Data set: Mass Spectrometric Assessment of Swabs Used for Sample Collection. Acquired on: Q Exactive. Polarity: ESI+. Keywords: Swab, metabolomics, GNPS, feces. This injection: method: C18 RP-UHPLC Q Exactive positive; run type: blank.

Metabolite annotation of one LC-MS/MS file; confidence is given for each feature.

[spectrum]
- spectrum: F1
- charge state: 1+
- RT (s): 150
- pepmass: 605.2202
85.0285	1
176.7991	1
181.0505	2 <C9H9O4+>
185.0423	3 <C6H10NaO5+>
249.1125	1 <C14H17O4+>
275.0924	1
365.3747	1
372.1375	1
411.1437	2
427.1364	6 <C21H24NaO8+>
442.1602	2 <C22H27NaO8+•>
443.1675	23 <C22H28NaO8+>
444.1700	2
600.5919	1
605.2209	100 <precursor>
Annotation: C28H38NaO13+; most likely C28H38O13 as [M+Na]+. No structure assigned.
Chance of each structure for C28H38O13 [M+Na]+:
- COc1cc(C2c3cc(OC)c(OC4OC(CO)C(O)C(O)C4O)c(OC)c3CC(CO)C2CO)cc(OC)c1O 0.13
- COc1cc(C2CC(CO)C(Cc3cc(OC)c(OC4OC(CO)C(O)C(O)C4O)c(OC)c3)O2)cc(OC)c1O 0.03
- none of these 0.84

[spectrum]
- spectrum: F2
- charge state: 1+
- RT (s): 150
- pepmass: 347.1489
107.0492	23 <C7H7O+>
121.0648	19 <C8H9O+>
123.0440	12 <C7H7O2+>
129.0699	20 <C10H9+>
137.0598	19 <C8H9O2+>
147.0442	45 <C9H7O2+>
147.0805	18 <C10H11O+>
149.0598	28 <C9H9O2+>
151.0755	9 <C9H11O2+>
153.0547	19 <C8H9O3+>
157.0650	18 <C11H9O+>
161.0596	9 <C10H9O2+>
163.0757	10 <C10H11O2+>
167.0705	84 <C9H11O3+>
175.0755	100 <C11H11O2+>
179.0704	9 <C10H11O3+>
180.0781	11 <C10H12O3+•>
181.0860	86 <C10H13O3+>
193.0860	13 <C11H13O3+>
269.0811	10 <C16H13O4+ (loss of C3H10O2)>
271.0967	13 <C16H15O4+ (loss of C3H8O2)>
301.1071	23 <C17H17O5+ (loss of C2H6O)>
Annotation: The ion is C19H23O6+.

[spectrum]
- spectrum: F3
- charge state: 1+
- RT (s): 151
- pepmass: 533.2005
57.0341	5 <C3H5O+>
73.0287	19 <C3H5O2+>
77.0695	5
167.0703	100 <C9H11O3+>
171.0799	8 <C12H11O+>
181.0506	5 <C9H9O4+>
181.0860	6 <C10H13O3+>
215.0707	7 <C13H11O3+>
217.0860	49 <C13H13O3+>
231.1016	21 <C14H15O3+>
383.1483	20 <C22H23O6+>
420.7438	6
447.3526	6
Annotation: The ion is C27H33O11+.

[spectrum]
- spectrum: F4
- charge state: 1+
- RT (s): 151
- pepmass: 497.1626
66.0957	2
67.9935	2
167.0334	3 <C8H7O4+>
181.0494	3 <C9H9O4+>
184.0742	4
185.0442	3 <C8H9O5+>
197.2536	2
201.8311	2
224.2497	2
329.0817	3
353.1212	10 <C15H22NaO8+>
435.1627	19 <C20H28NaO9+ (loss of CH2O3)>
437.1425	4 <C19H26NaO10+ (loss of C2H4O2)>
497.1622	100 <precursor>
Annotation: The ion is C21H30NaO12+.

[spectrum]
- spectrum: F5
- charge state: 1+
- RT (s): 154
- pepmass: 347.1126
109.0648	9 <C7H9O+>
119.0491	18 <C8H7O+>
121.0648	26 <C8H9O+>
123.0440	21 <C7H7O2+>
133.0651	8 <C9H9O+>
137.0598	100 <C8H9O2+>
147.0441	36 <C9H7O2+>
149.0599	59 <C9H9O2+>
150.0676	24 <C9H10O2+•>
153.0548	21 <C8H9O3+>
165.0550	9 <C9H9O3+>
167.0340	16 <C8H7O4+>
167.0704	38 <C9H11O3+>
175.0758	48 <C11H11O2+>
179.0699	20 <C10H11O3+>
180.0780	8
181.0495	15 <C9H9O4+>
181.0855	31 <C10H13O3+>
193.0500	38 <C10H9O4+>
207.0655	43 <C11H11O4+>
299.0922	42 <C17H15O5+ (loss of CH4O2)>
329.1014	20 <C18H17O6+ (loss of H2O)>
Annotation: The ion is C18H19O7+.
Chance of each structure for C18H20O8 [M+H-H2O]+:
- guaiacylglycerol-beta-vanillic acid ether, COc1cc(C(O)C(CO)Oc2ccc(C(=O)O)cc2OC)ccc1O 0.10
- none of these 0.90

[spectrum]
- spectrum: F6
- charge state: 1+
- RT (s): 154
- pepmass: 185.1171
56.9652	4
59.0495	4 <C3H7O+>
69.0701	4 <C5H9+>
71.0494	43 <C4H7O+>
79.0544	6 <C6H7+>
81.0701	32 <C6H9+>
93.0700	7 <C7H9+ (loss of C3H8O3)>
95.0855	11 <C7H11+ (loss of C3H6O3)>
97.0648	7 <C6H9O+ (loss of C4H8O2)>
107.0856	6 <C8H11+ (loss of C2H6O3)>
121.1012	100 <C9H13+ (loss of CH2O2 + H2O)>
122.1049	5
123.1168	28 <C9H15+ (loss of CH2O3)>
125.0597	33 <C7H9O2+ (loss of C3H8O)>
125.0963	5 <C8H13O+ (loss of C2H4O2)>
139.1118	39 <C9H15O+ (loss of CH2O2)>
142.1227	9
149.0957	7 <C10H13O+ (loss of 2 H2O)>
153.0547	34
154.0627	10
167.1067	19 <C10H15O2+ (loss of H2O)>
185.1166	14 <precursor>
Annotation: The ion is C10H17O3+.

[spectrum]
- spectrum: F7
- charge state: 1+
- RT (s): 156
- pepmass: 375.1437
73.0285	34 <C3H5O2+>
107.0492	10 <C7H7O+>
123.0441	18 <C7H7O2+>
125.0600	7 <C7H9O2+>
137.0599	100 <C8H9O2+>
147.0443	6 <C9H7O2+>
149.0601	32 <C9H9O2+>
151.0388	5 <C8H7O3+>
151.0751	6 <C9H11O2+>
153.0542	12 <C8H9O3+>
161.0599	42 <C10H9O2+>
167.0705	48 <C9H11O3+>
175.0754	5 <C11H11O2+>
179.0704	13 <C10H11O3+>
191.0702	6 <C11H11O3+>
213.0913	5 <C14H13O2+>
253.0860	21 <C16H13O3+>
273.1119	22 <C16H17O4+>
285.1121	16 <C17H17O4+ (loss of C3H6O3)>
299.0898	12
329.1024	14 <C18H17O6+ (loss of C2H6O)>
375.1446	33 <precursor>
Annotation: The ion is C20H23O7+.

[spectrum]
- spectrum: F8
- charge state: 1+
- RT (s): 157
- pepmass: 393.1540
73.0287	42 <C3H5O2+>
81.0701	5 <C6H9+>
93.0701	3
99.0441	5 <C5H7O2+>
104.1072	12
113.1497	3
125.0597	83 <C7H9O2+>
126.0631	6
127.0757	4 <C7H11O2+>
137.0600	6 <C8H9O2+>
149.0596	4
151.0391	100 <C8H7O3+>
151.0752	4 <C9H11O2+>
167.0703	14 <C9H11O3+>
170.8237	3
179.0702	56 <C10H11O3+>
184.0738	4
197.0811	85 <C10H13O4+>
262.1659	5
266.8319	3
339.0877	3
393.1512	16 <precursor>
Annotation: The ion is C20H25O8+. Likely class: Organooxygen compounds.

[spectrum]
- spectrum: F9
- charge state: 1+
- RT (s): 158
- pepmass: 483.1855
81.0337	15 <C5H5O+>
85.0285	9 <C4H5O2+>
95.0493	10 <C6H7O+>
99.0441	41 <C5H7O2+>
109.0284	12 <C6H5O2+>
127.0390	100 <C6H7O3+>
137.0600	17 <C8H9O2+>
138.0631	7
145.0652	7 <C10H9O+>
163.0753	9 <C10H11O2+>
167.0701	15 <C9H11O3+>
181.0859	24 <C10H13O3+>
193.0862	7 <C11H13O3+>
194.0939	16 <C11H14O3+•>
195.1014	9 <C11H15O3+>
205.0861	34 <C12H13O3+>
207.1016	7 <C12H15O3+>
223.0968	24 <C12H15O4+>
285.1112	6 <C17H17O4+>
303.1223	32 <C17H19O5+>
321.1334	14 <C17H21O6+>
483.1791	28
Annotation: Precursor ion composition C23H31O11+; no structure assigned.

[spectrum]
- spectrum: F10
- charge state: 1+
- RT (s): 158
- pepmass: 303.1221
95.0493	12 <C6H7O+>
123.0442	37 <C7H7O2+>
139.0393	20 <C7H7O3+>
147.0442	24 <C9H7O2+>
151.0391	100 <C8H7O3+>
165.0547	14 <C9H9O3+>
165.0699	8 <C13H9+>
173.0604	9 <C11H9O2+>
179.0857	15 <C14H11+>
181.0494	13 <C9H9O4+>
182.0727	11 <C13H10O+•>
193.0495	8 <C10H9O4+>
193.0863	8 <C11H13O3+>
194.0939	19 <C11H14O3+•>
197.0963	28 <C14H13O+>
211.0758	10 <C14H11O2+ (loss of C3H8O3)>
225.0911	37 <C15H13O2+ (loss of C2H6O3)>
231.1023	8 <C14H15O3+ (loss of C3H4O2)>
243.1020	9 <C15H15O3+ (loss of C2H4O2)>
257.1172	18 <C16H17O3+ (loss of CH2O2)>
285.1122	12 <C17H17O4+ (loss of H2O)>
303.1223	43 <precursor>
Annotation: The ion is C17H19O5+.

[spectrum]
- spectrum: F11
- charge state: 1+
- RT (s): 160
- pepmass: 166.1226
71.0494	4 <C4H7O+ (loss of C6H9N)>
79.0544	9 <C6H7+ (loss of C4H9NO)>
81.0701	12 <C6H9+ (loss of C4H7NO)>
91.0542	3 <C7H7+ (loss of C3H9NO)>
93.0699	11 <C7H9+ (loss of C3H7NO)>
95.0491	8 <C6H7O+ (loss of C4H9N)>
95.0855	5 <C7H11+ (loss of C3H5NO)>
97.0648	4 <C6H9O+ (loss of C4H7N)>
105.0700	5 <C8H9+ (loss of C2H7NO)>
107.0491	5 <C7H7O+ (loss of C3H9N)>
107.0855	44 <C8H11+ (loss of C2H5NO)>
109.0530	4
109.0648	21 <C7H9O+ (loss of C3H7N)>
119.0855	5 <C9H11+ (loss of CH5NO)>
121.1012	27 <C9H13+ (loss of CH3NO)>
123.0804	8 <C8H11O+ (loss of C2H5N)>
125.0962	4 <C8H13O+ (loss of C2H3N)>
131.0856	5 <C10H11+ (loss of H2O + NH3)>
137.0962	3 <C9H13O+ (loss of CH3N)>
139.1118	3 <C9H15O+ (loss of HCN)>
149.0962	39 <C10H13O+ (loss of NH3)>
166.1227	100 <precursor>
Annotation: The ion is C10H16NO+.

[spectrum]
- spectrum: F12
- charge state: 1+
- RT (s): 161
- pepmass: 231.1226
55.0547	18 <C4H7+>
57.0340	14 <C3H5O+>
69.0702	18 <C5H9+>
83.0857	100 <C6H11+>
93.0700	6 <C7H9+>
95.0855	9 <C7H11+>
105.0335	6 <C7H5O+>
111.0805	52 <C7H11O+>
117.0385	4
121.0647	5 <C8H9O+>
129.0910	13 <C7H13O2+>
139.0754	7 <C8H11O2+ (loss of C3H8O3)>
151.0699	9
153.0183	19
157.0862	23 <C8H13O3+ (loss of C3H6O2)>
171.1169	8
175.0966	69 <C8H15O4+ (loss of C3H4O)>
184.1697	37
185.0259	5
185.1732	9
213.0434	10
231.1213	36 <precursor>
Annotation: The ion is C11H19O5+.
Chance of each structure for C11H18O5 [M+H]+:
- 8-(oxiran-2-ylmethoxy)-8-oxooctanoic acid, O=C(O)CCCCCCC(=O)OCC1CO1 0.23
- none of these 0.77
